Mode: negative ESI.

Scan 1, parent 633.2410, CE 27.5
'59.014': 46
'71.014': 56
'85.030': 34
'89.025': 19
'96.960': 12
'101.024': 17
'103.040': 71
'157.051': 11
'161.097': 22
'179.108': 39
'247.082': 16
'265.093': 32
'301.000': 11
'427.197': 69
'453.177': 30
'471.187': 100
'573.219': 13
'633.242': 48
Composition C28H41O16-; not identified further.
Assigned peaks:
633.242 C28H41O16- precursor
573.219 C26H37O14- loss of C2H4O2
471.187 C22H31O11-
453.177 C22H29O10-
427.197 C21H31O9-
265.093 C10H17O8-
247.082 C10H15O7-
179.108 C11H15O2-
161.097 C11H13O-
157.051 C7H9O4-
103.040 C4H7O3-
101.024 C4H5O3-
89.025 C3H5O3-
85.030 C4H5O2-
71.014 C3H3O2-
59.014 C2H3O2-

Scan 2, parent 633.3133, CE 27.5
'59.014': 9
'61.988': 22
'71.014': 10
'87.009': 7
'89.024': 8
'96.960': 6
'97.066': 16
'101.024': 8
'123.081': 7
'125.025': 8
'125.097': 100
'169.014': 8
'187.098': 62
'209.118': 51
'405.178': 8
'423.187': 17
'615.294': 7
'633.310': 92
Composition C30H49O14-; not identified further.
Assigned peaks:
633.310 C30H49O14- precursor
423.187 C18H31O11-
405.178 C18H29O10-
209.118 C12H17O3-
187.098 C9H15O4-
169.014 C7H5O5-
125.097 C8H13O-
125.025 C6H5O3-
123.081 C8H11O-
101.024 C4H5O3-
97.066 C6H9O-
89.024 C3H5O3-
87.009 C3H3O3-
71.014 C3H3O2-
59.014 C2H3O2-

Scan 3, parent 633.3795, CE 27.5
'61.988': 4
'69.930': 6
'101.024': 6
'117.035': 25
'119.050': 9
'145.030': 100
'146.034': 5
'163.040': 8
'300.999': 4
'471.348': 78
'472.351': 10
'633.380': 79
C39H53O7-; most likely C39H54O7 as [M-H]-. No structure assigned.
Ranked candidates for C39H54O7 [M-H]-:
0.17 3-O-trans-p-coumaroyltormentic acid, CC1CCC2(C(=O)O)CCC3(C)C(=CCC4C5(C)CC(O)C(OC(=O)C=Cc6ccc(O)cc6)C(C)(C)C5CCC43C)C2C1(C)O
0.04 3-O-Coumaroylarjunolic acid, CC1(C)CCC2(C(=O)O)CCC3(C)C(=CCC4C5(C)CC(O)C(OC(=O)C=Cc6ccc(O)cc6)C(C)(CO)C5CCC43C)C2C1
0.03 CC12C=C3CC(=O)C4C(C)(COC(=O)C=Cc5ccc(O)cc5)C(O)CCC4(C)C3CCC1C1(C)CCC(O)C(C)(CO)C1CC2
0.76 something else
Assigned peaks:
633.380 C39H53O7- precursor
471.348 C30H47O4-
163.040 C9H7O3-
145.030 C9H5O2-
119.050 C8H7O-
117.035 C8H5O-
101.024 C4H5O3-

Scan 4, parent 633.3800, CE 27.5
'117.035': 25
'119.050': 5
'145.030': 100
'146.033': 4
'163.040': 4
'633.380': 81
C39H53O7-; most likely C39H54O7 as [M-H]-. No structure assigned.
Ranked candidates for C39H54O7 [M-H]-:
0.18 3-O-trans-p-coumaroyltormentic acid, CC1CCC2(C(=O)O)CCC3(C)C(=CCC4C5(C)CC(O)C(OC(=O)C=Cc6ccc(O)cc6)C(C)(C)C5CCC43C)C2C1(C)O
0.04 3-O-Coumaroylarjunolic acid, CC1(C)CCC2(C(=O)O)CCC3(C)C(=CCC4C5(C)CC(O)C(OC(=O)C=Cc6ccc(O)cc6)C(C)(CO)C5CCC43C)C2C1
0.03 CC12C=C3CC(=O)C4C(C)(COC(=O)C=Cc5ccc(O)cc5)C(O)CCC4(C)C3CCC1C1(C)CCC(O)C(C)(CO)C1CC2
0.75 something else
Assigned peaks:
633.380 C39H53O7- precursor
145.030 C9H5O2-
119.050 C8H7O-
117.035 C8H5O-

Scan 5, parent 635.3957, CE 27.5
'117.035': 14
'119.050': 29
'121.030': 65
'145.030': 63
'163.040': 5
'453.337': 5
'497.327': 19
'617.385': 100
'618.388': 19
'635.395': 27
C39H55O7-; most likely C39H56O7 as [M-H]-. No structure assigned.
Assigned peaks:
635.395 C39H55O7- precursor
617.385 C39H53O6- loss of H2O
497.327 C31H45O5-
453.337 C30H45O3-
163.040 C9H7O3-
145.030 C9H5O2-
121.030 C7H5O2-
119.050 C8H7O-
117.035 C8H5O-

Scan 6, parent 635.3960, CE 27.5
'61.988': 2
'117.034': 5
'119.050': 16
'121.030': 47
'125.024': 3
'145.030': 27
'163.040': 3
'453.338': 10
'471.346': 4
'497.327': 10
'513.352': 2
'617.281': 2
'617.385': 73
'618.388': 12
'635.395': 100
C39H55O7-; most likely C39H56O7 as [M-H]-. No structure assigned. Likely class: Prenol lipids.
Assigned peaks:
635.395 C39H55O7- precursor
617.385 C39H53O6- loss of H2O
453.338 C30H45O3-
145.030 C9H5O2-
125.024 C6H5O3-
121.030 C7H5O2-
119.050 C8H7O-
117.034 C8H5O-

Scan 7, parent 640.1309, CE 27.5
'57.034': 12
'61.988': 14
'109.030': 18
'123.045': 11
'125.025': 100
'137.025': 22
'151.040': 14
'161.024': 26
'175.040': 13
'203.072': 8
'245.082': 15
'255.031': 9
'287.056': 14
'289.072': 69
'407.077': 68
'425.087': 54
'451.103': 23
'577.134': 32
Best ion formula, uncertain: C30H26NO15-.
Assigned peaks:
451.103 C24H19O9-
425.087 C22H17O9-
407.077 C22H15O8-
289.072 C15H13O6-
287.056 C15H11O6-
245.082 C14H13O4-
203.072 C12H11O3-
175.040 C10H7O3-
161.024 C9H5O3-
151.040 C8H7O3-
137.025 C7H5O3-
125.025 C6H5O3-
123.045 C7H7O2-
109.030 C6H5O2-
57.034 C3H5O-

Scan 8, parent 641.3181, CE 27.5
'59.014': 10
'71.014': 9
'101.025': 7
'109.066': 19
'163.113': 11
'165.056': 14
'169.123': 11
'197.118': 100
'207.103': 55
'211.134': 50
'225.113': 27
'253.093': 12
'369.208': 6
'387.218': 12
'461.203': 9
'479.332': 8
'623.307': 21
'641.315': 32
Best ion formula, uncertain: C32H49O13-.
Assigned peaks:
641.315 C32H49O13- precursor
623.307 C32H47O12- loss of H2O
461.203 C21H33O11-
387.218 C23H31O5-
369.208 C23H29O4-
253.093 C9H17O8-
225.113 C12H17O4-
211.134 C12H19O3-
207.103 C12H15O3-
197.118 C11H17O3-
169.123 C10H17O2-
165.056 C9H9O3-
163.113 C11H15O-
109.066 C7H9O-
101.025 C4H5O3-
71.014 C3H3O2-
59.014 C2H3O2-

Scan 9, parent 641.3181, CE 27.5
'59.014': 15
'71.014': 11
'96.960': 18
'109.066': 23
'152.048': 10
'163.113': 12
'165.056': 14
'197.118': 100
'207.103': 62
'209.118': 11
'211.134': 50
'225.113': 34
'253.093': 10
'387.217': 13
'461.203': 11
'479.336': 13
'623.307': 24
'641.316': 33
Best ion formula, uncertain: C32H49O13-.
Assigned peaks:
641.316 C32H49O13- precursor
623.307 C32H47O12- loss of H2O
461.203 C21H33O11-
387.217 C23H31O5-
253.093 C9H17O8-
225.113 C12H17O4-
211.134 C12H19O3-
209.118 C12H17O3-
207.103 C12H15O3-
197.118 C11H17O3-
165.056 C9H9O3-
163.113 C11H15O-
152.048 C8H8O3-•
109.066 C7H9O-
71.014 C3H3O2-
59.014 C2H3O2-

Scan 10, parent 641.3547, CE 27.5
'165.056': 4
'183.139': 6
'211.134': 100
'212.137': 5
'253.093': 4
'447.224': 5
Level 4: C33H53O12-.
Assigned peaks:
447.224 C21H35O10-
211.134 C12H19O3-
183.139 C11H19O2-
165.056 C9H9O3-

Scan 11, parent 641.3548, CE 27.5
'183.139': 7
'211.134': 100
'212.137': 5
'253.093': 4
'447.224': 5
Level 4: C33H53O12-.
Assigned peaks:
447.224 C21H35O10-
253.093 C9H17O8-
211.134 C12H19O3-
183.139 C11H19O2-

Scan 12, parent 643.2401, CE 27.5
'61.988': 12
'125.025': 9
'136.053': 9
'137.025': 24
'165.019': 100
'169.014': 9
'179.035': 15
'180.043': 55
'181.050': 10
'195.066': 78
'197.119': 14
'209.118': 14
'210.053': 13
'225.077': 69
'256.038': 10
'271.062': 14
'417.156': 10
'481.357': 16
Composition C33H39O13-; not identified further. Likely class: Furanoid lignans.
Assigned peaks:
417.156 C22H25O8-
271.062 C15H11O5-
256.038 C14H8O5-•
225.077 C11H13O5-
210.053 C10H10O5-•
209.118 C12H17O3-
197.119 C11H17O3-
195.066 C10H11O4-
181.050 C9H9O4-
180.043 C9H8O4-•
179.035 C9H7O4-
169.014 C7H5O5-
165.019 C8H5O4-
137.025 C7H5O3-
125.025 C6H5O3-

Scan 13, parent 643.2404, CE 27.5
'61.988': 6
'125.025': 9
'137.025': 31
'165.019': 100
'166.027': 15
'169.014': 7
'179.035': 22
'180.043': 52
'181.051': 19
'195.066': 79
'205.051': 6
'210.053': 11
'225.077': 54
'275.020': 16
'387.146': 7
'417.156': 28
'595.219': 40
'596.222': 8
Composition C33H39O13-; not identified further.
Assigned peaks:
595.219 C32H35O11- loss of CH4O2
417.156 C22H25O8-
387.146 C21H23O7-
275.020 C13H7O7-
225.077 C11H13O5-
210.053 C10H10O5-•
205.051 C11H9O4-
195.066 C10H11O4-
181.051 C9H9O4-
180.043 C9H8O4-•
179.035 C9H7O4-
169.014 C7H5O5-
166.027 C8H6O4-•
165.019 C8H5O4-
137.025 C7H5O3-
125.025 C6H5O3-

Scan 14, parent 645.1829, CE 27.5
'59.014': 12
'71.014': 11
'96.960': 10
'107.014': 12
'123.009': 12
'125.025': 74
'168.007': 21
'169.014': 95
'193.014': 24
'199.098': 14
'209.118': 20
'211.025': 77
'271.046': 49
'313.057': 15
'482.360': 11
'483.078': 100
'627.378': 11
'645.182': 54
C31H33O15-; most likely C31H34O15 as [M-H]-. No structure assigned.
Ranked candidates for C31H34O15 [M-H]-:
0.20 COC12CC3(C)OC(O1)C1(COC(=O)c4ccccc4)C2CC31OC1OC(COC(=O)c2cc(O)c(O)c(O)c2)C(O)C(O)C1O
0.13 COC1OC2(C)CC(=O)C3CC2(OC2OC(COC(=O)c4cc(O)c(O)c(O)c4)C(O)C(O)C2O)C13COC(=O)c1ccccc1
0.67 something else
Assigned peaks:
645.182 C31H33O15- precursor
483.078 C20H19O14-
313.057 C13H13O9-
271.046 C11H11O8-
211.025 C9H7O6-
209.118 C12H17O3-
199.098 C10H15O4-
193.014 C9H5O5-
169.014 C7H5O5-
168.007 C7H4O5-•
125.025 C6H5O3-
71.014 C3H3O2-
59.014 C2H3O2-

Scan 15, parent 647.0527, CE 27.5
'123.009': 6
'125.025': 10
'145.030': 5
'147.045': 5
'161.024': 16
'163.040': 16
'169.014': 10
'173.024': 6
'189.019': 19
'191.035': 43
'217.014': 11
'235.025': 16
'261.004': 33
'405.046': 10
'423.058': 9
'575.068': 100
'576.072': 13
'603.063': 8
C27H19O19-; most likely C27H20O19 as [M-H]-. No structure assigned.
Assigned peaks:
603.063 C26H19O17- loss of CO2
575.068 C25H19O16- loss of C2O3
405.046 C18H13O11-
235.025 C11H7O6-
191.035 C10H7O4-
169.014 C7H5O5-
163.040 C9H7O3-
161.024 C9H5O3-
147.045 C9H7O2-
145.030 C9H5O2-
125.025 C6H5O3-

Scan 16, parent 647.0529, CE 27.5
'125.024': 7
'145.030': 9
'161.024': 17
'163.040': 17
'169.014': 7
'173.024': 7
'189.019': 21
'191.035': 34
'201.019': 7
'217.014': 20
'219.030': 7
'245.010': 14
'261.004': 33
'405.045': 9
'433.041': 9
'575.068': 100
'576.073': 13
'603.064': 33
C27H19O19-; most likely C27H20O19 as [M-H]-. No structure assigned.
Assigned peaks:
603.064 C26H19O17- loss of CO2
575.068 C25H19O16- loss of C2O3
433.041 C19H13O12-
219.030 C11H7O5-
191.035 C10H7O4-
169.014 C7H5O5-
163.040 C9H7O3-
161.024 C9H5O3-
145.030 C9H5O2-
125.024 C6H5O3-

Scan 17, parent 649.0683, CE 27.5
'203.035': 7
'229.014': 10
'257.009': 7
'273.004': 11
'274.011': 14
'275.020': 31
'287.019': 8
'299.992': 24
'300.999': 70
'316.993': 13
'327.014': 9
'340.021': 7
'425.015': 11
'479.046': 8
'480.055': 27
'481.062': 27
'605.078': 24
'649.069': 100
C27H21O19-; most likely C27H22O19 as [M-H]-. No structure assigned. Likely class: Tannins.
Assigned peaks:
649.069 C27H21O19- precursor
605.078 C26H21O17- loss of CO2
480.055 C20H16O14-•
275.020 C13H7O7-
203.035 C11H7O4-

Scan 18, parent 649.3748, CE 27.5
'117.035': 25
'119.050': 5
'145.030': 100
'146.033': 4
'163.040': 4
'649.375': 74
C39H53O8-; most likely C39H54O8 as [M-H]-. No structure assigned.
Assigned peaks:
649.375 C39H53O8- precursor
163.040 C9H7O3-
145.030 C9H5O2-
119.050 C8H7O-
117.035 C8H5O-

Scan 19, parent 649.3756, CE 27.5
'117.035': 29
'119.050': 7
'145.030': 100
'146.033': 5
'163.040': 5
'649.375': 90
C39H53O8-; most likely C39H54O8 as [M-H]-. No structure assigned.
Assigned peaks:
649.375 C39H53O8- precursor
163.040 C9H7O3-
145.030 C9H5O2-
119.050 C8H7O-
117.035 C8H5O-

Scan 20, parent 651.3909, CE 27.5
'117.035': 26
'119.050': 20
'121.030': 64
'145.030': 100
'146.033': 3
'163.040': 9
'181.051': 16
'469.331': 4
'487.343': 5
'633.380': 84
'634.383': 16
C39H55O8-; most likely C39H56O8 as [M-H]-. No structure assigned.
Assigned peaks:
633.380 C39H53O7- loss of H2O
487.343 C30H47O5-
181.051 C9H9O4-
163.040 C9H7O3-
145.030 C9H5O2-
121.030 C7H5O2-
119.050 C8H7O-
117.035 C8H5O-

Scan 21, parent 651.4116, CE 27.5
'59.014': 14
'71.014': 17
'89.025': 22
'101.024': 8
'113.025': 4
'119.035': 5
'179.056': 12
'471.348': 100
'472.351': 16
Composition C36H59O10-; not identified further.
Assigned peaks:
471.348 C30H47O4-
179.056 C6H11O6-
119.035 C4H7O4-
113.025 C5H5O3-
101.024 C4H5O3-
89.025 C3H5O3-
71.014 C3H3O2-
59.014 C2H3O2-

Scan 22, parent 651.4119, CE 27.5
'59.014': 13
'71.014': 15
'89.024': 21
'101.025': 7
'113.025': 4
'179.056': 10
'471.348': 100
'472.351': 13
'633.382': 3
Composition C36H59O10-; not identified further.
Assigned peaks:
471.348 C30H47O4-
179.056 C6H11O6-
113.025 C5H5O3-
101.025 C4H5O3-
89.024 C3H5O3-
71.014 C3H3O2-
59.014 C2H3O2-

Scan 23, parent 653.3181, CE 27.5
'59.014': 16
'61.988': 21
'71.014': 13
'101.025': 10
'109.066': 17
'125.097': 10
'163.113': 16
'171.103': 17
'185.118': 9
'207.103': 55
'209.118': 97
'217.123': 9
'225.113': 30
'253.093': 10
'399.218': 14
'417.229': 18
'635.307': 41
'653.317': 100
Best ion formula, uncertain: C33H49O13-.
Assigned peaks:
653.317 C33H49O13- precursor
635.307 C33H47O12- loss of H2O
417.229 C24H33O6-
399.218 C24H31O5-
253.093 C9H17O8-
225.113 C12H17O4-
209.118 C12H17O3-
207.103 C12H15O3-
185.118 C10H17O3-
171.103 C9H15O3-
163.113 C11H15O-
125.097 C8H13O-
109.066 C7H9O-
101.025 C4H5O3-
71.014 C3H3O2-
59.014 C2H3O2-

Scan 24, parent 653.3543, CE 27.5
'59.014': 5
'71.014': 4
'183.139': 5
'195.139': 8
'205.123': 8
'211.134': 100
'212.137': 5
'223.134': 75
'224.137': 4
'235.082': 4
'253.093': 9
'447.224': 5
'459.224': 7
Best ion formula, uncertain: C34H53O12-.
Assigned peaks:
459.224 C22H35O10-
447.224 C21H35O10-
253.093 C9H17O8-
223.134 C13H19O3-
211.134 C12H19O3-
205.123 C13H17O2-
195.139 C12H19O2-
183.139 C11H19O2-
71.014 C3H3O2-
59.014 C2H3O2-

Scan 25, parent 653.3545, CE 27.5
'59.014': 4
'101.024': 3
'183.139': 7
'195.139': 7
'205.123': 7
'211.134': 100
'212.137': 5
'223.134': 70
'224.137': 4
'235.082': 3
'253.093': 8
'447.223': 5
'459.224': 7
Best ion formula, uncertain: C34H53O12-.
Assigned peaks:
459.224 C22H35O10-
253.093 C9H17O8-
223.134 C13H19O3-
211.134 C12H19O3-
205.123 C13H17O2-
195.139 C12H19O2-
183.139 C11H19O2-

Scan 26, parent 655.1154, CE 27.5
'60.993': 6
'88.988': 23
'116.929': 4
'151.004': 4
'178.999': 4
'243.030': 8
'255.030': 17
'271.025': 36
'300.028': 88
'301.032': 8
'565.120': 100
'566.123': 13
Composition C27H27O19-; not identified further.
Assigned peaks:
565.120 C25H25O15- loss of C2H2O4
300.028 C15H8O7-•
243.030 C13H7O5-
88.988 C2HO4-
60.993 CHO3-

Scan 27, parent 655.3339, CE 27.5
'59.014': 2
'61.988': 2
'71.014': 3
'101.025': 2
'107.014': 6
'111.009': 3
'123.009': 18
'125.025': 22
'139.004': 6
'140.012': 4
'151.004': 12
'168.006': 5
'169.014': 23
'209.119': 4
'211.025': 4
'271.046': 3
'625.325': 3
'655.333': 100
Best ion formula, uncertain: C33H51O13-.
Assigned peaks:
655.333 C33H51O13- precursor
625.325 C32H49O12- loss of CH2O
271.046 C11H11O8-
211.025 C9H7O6-
209.119 C12H17O3-
169.014 C7H5O5-
168.006 C7H4O5-•
140.012 C6H4O4-•
125.025 C6H5O3-
111.009 C5H3O3-
101.025 C4H5O3-
71.014 C3H3O2-
59.014 C2H3O2-

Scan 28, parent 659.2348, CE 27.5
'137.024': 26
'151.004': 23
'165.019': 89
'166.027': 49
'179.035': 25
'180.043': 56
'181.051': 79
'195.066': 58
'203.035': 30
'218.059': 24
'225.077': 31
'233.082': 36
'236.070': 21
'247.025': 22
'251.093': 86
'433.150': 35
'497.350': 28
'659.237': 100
Composition C33H39O14-; not identified further.
Assigned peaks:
659.237 C33H39O14- precursor
433.150 C22H25O9-
251.093 C13H15O5-
247.025 C12H7O6-
236.070 C12H12O5-•
233.082 C13H13O4-
225.077 C11H13O5-
218.059 C12H10O4-•
203.035 C11H7O4-
195.066 C10H11O4-
181.051 C9H9O4-
180.043 C9H8O4-•
179.035 C9H7O4-
166.027 C8H6O4-•
165.019 C8H5O4-
137.024 C7H5O3-

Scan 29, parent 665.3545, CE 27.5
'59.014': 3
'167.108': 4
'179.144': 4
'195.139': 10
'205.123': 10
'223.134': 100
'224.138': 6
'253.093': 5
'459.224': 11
Best ion formula, uncertain: C35H53O12-.
Assigned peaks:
459.224 C22H35O10-
253.093 C9H17O8-
223.134 C13H19O3-
205.123 C13H17O2-
195.139 C12H19O2-

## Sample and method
Study organism: Syzygium hancei
Acquired on: Q Exactive
Dataset: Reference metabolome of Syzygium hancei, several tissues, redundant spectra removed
